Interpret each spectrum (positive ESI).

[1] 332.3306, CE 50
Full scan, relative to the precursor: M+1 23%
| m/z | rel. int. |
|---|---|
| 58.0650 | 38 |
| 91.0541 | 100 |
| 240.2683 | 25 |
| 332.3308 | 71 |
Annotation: Benzyl-dimethyl-tetradecylammonium, CCCCCCCCCCCCCC[N+](C)(C)Cc1ccccc1 or a close isomer (C23H42N, [M]+). (p = 0.97). Eluted at 381 s.
Peaks: m/z 58.0650 C3H8N+; m/z 91.0541 C7H7+; m/z 240.2683 C16H34N+ loss of C7H8; m/z 332.3308 C23H42N+ precursor
Possible structures for C23H42N [M]+ (probability): Benzyl-dimethyl-tetradecylammonium, CCCCCCCCCCCCCC[N+](C)(C)Cc1ccccc1 (0.97); other (0.03)

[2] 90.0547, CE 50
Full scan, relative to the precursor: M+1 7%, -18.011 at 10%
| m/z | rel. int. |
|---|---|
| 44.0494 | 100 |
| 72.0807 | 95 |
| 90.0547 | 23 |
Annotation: Likely formula C3H7NO2 ([M+H]+, ion C3H8NO2+). (p = 0.95). Eluted at 380 s.
Peaks: m/z 44.0494 C2H6N+ loss of CH2O2; m/z 90.0547 C3H8NO2+ precursor
Possible structures for C3H7NO2 [M+H]+ (probability): Alanine, CC(N)C(=O)O (0.49); Sarcosine, CNCC(=O)O (0.13); other (0.38)

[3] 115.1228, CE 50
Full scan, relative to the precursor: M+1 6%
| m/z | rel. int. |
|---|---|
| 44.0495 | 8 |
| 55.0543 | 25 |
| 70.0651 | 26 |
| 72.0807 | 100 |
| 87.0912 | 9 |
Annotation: Likely formula C6H14N2 ([M+H]+, ion C6H15N2+). (p = 0.74). Eluted at 384 s.
Peaks: m/z 44.0495 C2H6N+ loss of C4H9N; m/z 55.0543 C4H7+ loss of C2H8N2; m/z 70.0651 C4H8N+ loss of C2H7N; m/z 72.0807 C4H10N+ loss of C2H5N; m/z 87.0912 C4H11N2+ loss of C2H4
Possible structures for C6H14N2 [M+H]+ (probability): 2,4,5-trimethylimidazolidine, CC1NC(C)C(C)N1 (0.05); 2-methyl-1,3-diazepane, CC1NCCCCN1 (0.04); N'-ethenylbutane-1,4-diamine, C=CNCCCCN (0.04); 2-(aziridin-1-yl)-2-methylpropan-1-amine, CC(C)(CN)N1CC1 (0.03); other (0.84)

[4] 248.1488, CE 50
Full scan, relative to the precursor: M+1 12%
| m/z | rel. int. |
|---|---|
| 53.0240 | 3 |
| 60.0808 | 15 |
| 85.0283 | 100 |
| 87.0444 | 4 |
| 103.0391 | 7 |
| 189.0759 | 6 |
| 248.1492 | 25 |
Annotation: acylcarnitine; CAR 4:0;O; C11H21NO5; [M+H]+. The places of the oxygens and of any double bond are not determined. Eluted at 380 s.
Peaks: m/z 60.0808 C3H10N+; m/z 85.0283 C4H5O2+; m/z 87.0444 C4H7O2+; m/z 103.0391 C4H7O3+; m/z 189.0759 C8H13O5+ loss of C3H9N; m/z 248.1492 C11H22NO5+ precursor

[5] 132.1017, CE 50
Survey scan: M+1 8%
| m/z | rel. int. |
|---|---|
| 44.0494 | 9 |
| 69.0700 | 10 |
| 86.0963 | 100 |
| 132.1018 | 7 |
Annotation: Composition C6H14NO2+; not identified further. (p = 1.00). Eluted at 379 s.
Peaks: m/z 44.0494 C2H6N+ loss of C4H8O2; m/z 69.0700 C5H9+ loss of CH5NO2; m/z 86.0963 C5H12N+ loss of CH2O2; m/z 132.1018 C6H14NO2+ precursor

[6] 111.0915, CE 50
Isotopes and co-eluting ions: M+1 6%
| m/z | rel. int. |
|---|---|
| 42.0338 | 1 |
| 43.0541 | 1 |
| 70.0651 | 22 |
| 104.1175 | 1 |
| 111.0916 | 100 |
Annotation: Composition C6H11N2+; not identified further. (p = 0.99). Eluted at 380 s.
Peaks: m/z 42.0338 C2H4N+ loss of C4H7N; m/z 43.0541 C3H7+ loss of C3H4N2; m/z 70.0651 C4H8N+ loss of C2H3N; m/z 111.0916 C6H11N2+ precursor

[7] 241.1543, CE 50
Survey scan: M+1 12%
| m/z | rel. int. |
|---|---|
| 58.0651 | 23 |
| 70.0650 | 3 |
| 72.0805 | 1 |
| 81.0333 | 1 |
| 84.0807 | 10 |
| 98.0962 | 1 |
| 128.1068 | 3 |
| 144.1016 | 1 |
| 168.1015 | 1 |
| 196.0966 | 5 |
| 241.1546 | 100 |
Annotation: Composition C12H21N2O3+; not identified further. (p = 1.00). Eluted at 382 s.
Peaks: m/z 58.0651 C3H8N+; m/z 70.0650 C4H8N+; m/z 84.0807 C5H10N+; m/z 98.0962 C6H12N+; m/z 128.1068 C7H14NO+; m/z 144.1016 C7H14NO2+ loss of C5H7NO; m/z 168.1015 C9H14NO2+ loss of C3H7NO; m/z 196.0966 C10H14NO3+ loss of C2H7N; m/z 241.1546 C12H21N2O3+ precursor
Possible structures (probability): N,N-dimethyl-prolyl-proline, C[N+]1(C)CCCC1C(=O)N1CCCC1C(=O)O as [M]+ (0.30); CN(C)CCC=CC(=O)N1CCCC1C(=O)O as [M+H]+ (in silico) (0.03); other (0.67)

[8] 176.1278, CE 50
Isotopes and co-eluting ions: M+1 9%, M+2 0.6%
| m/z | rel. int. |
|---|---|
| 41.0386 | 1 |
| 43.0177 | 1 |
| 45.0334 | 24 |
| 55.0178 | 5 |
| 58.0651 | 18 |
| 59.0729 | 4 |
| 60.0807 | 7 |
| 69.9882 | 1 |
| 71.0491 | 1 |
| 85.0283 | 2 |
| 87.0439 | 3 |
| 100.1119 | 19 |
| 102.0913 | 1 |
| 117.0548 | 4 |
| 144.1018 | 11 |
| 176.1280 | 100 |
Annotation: Composition C8H18NO3+; not identified further. (p = 0.99). Eluted at 381 s.
Peaks: m/z 45.0334 C2H5O+; m/z 55.0178 C3H3O+; m/z 58.0651 C3H8N+; m/z 60.0807 C3H10N+; m/z 85.0283 C4H5O2+ loss of C4H13NO; m/z 87.0439 C4H7O2+ loss of C4H11NO; m/z 100.1119 C6H14N+ loss of C2H4O3; m/z 117.0548 C5H9O3+ loss of C3H9N; m/z 144.1018 C7H14NO2+ loss of CH4O; m/z 176.1280 C8H18NO3+ precursor

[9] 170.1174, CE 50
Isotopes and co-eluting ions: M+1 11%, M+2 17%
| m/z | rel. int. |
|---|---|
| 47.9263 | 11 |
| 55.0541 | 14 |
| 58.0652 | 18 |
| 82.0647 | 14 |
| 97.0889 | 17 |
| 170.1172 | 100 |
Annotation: Composition C9H16NO2+; not identified further. (p = 0.99). Eluted at 379 s.
Peaks: m/z 55.0541 C4H7+; m/z 58.0652 C3H8N+; m/z 82.0647 C5H8N+ loss of C4H8O2; m/z 170.1172 C9H16NO2+ precursor

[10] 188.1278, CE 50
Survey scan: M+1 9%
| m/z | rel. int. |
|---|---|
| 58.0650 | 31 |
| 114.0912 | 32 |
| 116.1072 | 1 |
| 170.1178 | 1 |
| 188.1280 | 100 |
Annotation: Composition C9H18NO3+; not identified further. (p = 0.99). Eluted at 384 s.
Peaks: m/z 58.0650 C3H8N+; m/z 114.0912 C6H12NO+ loss of C3H6O2; m/z 188.1280 C9H18NO3+ precursor

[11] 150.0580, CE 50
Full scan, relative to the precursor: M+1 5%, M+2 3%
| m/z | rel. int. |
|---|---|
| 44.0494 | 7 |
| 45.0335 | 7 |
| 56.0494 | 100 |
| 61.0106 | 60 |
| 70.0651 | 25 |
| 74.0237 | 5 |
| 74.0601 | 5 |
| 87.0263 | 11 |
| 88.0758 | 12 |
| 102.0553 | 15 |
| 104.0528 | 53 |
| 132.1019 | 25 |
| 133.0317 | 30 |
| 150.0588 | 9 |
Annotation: C5H11NO2S, seen as [M+H]+. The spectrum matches Methionine, CSCCC(N)C(=O)O (MSI level 2). Eluted at 382 s.
Peaks: m/z 44.0494 C2H6N+; m/z 56.0494 C3H6N+ loss of C2H6O2S; m/z 61.0106 C2H5S+ loss of C3H7NO2; m/z 70.0651 C4H8N+ loss of CH4O2S; m/z 87.0263 C4H7S+ loss of CH5NO2; m/z 102.0553 C4H8NO2+ loss of CH4S; m/z 104.0528 C4H10NS+ loss of CH2O2; m/z 133.0317 C5H9O2S+ loss of NH3; m/z 150.0588 C5H12NO2S+ precursor

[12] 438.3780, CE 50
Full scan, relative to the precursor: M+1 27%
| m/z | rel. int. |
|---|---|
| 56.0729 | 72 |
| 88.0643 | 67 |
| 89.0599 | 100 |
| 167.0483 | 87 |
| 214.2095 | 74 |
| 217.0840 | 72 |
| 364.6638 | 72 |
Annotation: No confident match or formula. Eluted at 384 s.

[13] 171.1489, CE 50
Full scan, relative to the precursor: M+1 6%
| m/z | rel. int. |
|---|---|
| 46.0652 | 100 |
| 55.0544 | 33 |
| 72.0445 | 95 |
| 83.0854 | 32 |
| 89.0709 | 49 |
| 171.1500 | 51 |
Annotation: C9H18N2O, seen as [M+H]+; assigned to 3-Cyclohexyl-1,1-dimethylurea, CN(C)C(=O)NC1CCCCC1. Class: Organic carbonic acids and derivatives. (p = 0.92). Eluted at 380 s.
Peaks: m/z 46.0652 C2H8N+; m/z 55.0544 C4H7+; m/z 72.0445 C3H6NO+ loss of C6H13N; m/z 83.0854 C6H11+ from *C1CCCCC1; m/z 89.0709 C3H9N2O+ loss of C6H10; m/z 171.1500 C9H19N2O+ precursor
Possible structures for C9H18N2O [M+H]+ (probability): 3-Cyclohexyl-1,1-dimethylurea, CN(C)C(=O)NC1CCCCC1 (0.92); other (0.08)

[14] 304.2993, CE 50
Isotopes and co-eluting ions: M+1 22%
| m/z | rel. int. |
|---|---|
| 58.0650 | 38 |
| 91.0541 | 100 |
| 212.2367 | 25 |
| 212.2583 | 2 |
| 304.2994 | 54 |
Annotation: Composition C21H38N+; not identified further. (p = 1.00). Eluted at 381 s.
Peaks: m/z 58.0650 C3H8N+; m/z 91.0541 C7H7+; m/z 212.2367 C14H30N+ loss of C7H8; m/z 304.2994 C21H38N+ precursor

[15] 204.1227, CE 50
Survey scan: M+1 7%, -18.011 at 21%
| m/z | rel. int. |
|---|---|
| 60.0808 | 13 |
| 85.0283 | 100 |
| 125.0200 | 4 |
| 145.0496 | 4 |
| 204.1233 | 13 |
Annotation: Composition C9H18NO4+; not identified further. Class: Carboxylic acids and derivatives. (p = 1.00). Eluted at 383 s.
Peaks: m/z 60.0808 C3H10N+; m/z 85.0283 C4H5O2+; m/z 204.1233 C9H18NO4+ precursor

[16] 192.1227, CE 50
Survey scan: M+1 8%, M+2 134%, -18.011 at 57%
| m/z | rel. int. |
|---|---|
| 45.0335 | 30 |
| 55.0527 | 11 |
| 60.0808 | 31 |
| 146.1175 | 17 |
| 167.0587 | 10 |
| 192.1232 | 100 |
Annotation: Composition C8H18NO4+; not identified further. (p = 0.98). Eluted at 380 s.
Peaks: m/z 45.0335 C2H5O+; m/z 60.0808 C3H10N+; m/z 146.1175 C7H16NO2+ loss of CH2O2; m/z 192.1232 C8H18NO4+ precursor

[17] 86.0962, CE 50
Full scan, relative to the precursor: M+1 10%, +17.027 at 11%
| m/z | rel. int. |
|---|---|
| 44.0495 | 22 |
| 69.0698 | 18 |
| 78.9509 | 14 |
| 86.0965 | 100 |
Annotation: Composition C5H12N+; not identified further. Possibly formed in the source. (p = 0.99). Eluted at 380 s.
Peaks: m/z 44.0495 C2H6N+ loss of C3H6; m/z 69.0698 C5H9+ loss of NH3; m/z 86.0965 C5H12N+ precursor

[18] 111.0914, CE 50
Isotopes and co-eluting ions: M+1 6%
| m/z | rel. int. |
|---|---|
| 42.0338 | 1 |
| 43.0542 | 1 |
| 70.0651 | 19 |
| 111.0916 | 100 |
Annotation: Composition C6H11N2+; not identified further. (p = 0.99). Eluted at 385 s.
Peaks: m/z 42.0338 C2H4N+ loss of C4H7N; m/z 70.0651 C4H8N+ loss of C2H3N; m/z 111.0916 C6H11N2+ precursor

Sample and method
Species: Homo sapiens (uninfected)
MS platform: Thermo Orbitrap Exploris 240
Sample: treatment: vehicle (DMSO); health: uninfected; material: red blood cells; time: 8 h; chromatography: HILIC; Atlantis Premier BEH Z-HILIC (100 x 2.1mm, 1.7um)
Project: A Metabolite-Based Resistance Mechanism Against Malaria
